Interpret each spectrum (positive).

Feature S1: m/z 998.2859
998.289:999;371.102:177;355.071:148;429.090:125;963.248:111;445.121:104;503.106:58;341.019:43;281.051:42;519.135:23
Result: Not annotated. Eluted at 7.2 min.

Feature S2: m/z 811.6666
811.665:999 "precursor";184.073:394 "C5H15NO4P+";793.657:109 "C47H90N2O5P+";809.076:48;125.001:31 "C2H6O4P+";184.962:17
Result: sphingomyelin; SM 42:3;O2; C47H91N2O6P; [M+H]+. Eluted at 7.2 min.

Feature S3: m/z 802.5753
802.576:999 "precursor";385.273:237;184.073:227 "C5H15NO4P+";418.310:117;661.558:50 "C45H73O3+";746.608:41;789.618:35;746.588:32 "C45H81NO5P+";219.176:31 "C15H23O+";742.534:27 "C45H75O6P+•"
Result: Composition C47H81NO7P+; not identified further. Eluted at 7.2 min.

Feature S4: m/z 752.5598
752.554:999 "precursor";361.273:591 "C23H37O3+";392.291:421 "C20H43NO4P+";611.537:247 "C41H71O3+";484.280:63 "C25H43NO6P+";734.543:40 "C43H77NO6P+";307.299:32 "C21H39O+";294.314:29 "C20H40N+";203.179:28 "C15H23+";269.226:25 "C20H29+"
Result: [M+H]+ of PE O-38:5, C43H78NO7P. Eluted at 7.3 min.

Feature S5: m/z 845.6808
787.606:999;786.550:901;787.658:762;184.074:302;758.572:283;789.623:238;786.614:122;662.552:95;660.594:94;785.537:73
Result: No confident match or formula. Eluted at 7.4 min.

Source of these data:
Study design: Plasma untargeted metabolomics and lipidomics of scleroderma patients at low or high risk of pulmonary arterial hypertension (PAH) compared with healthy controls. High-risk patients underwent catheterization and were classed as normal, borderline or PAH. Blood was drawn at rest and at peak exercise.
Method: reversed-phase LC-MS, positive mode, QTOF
Run type: pooled QC
Data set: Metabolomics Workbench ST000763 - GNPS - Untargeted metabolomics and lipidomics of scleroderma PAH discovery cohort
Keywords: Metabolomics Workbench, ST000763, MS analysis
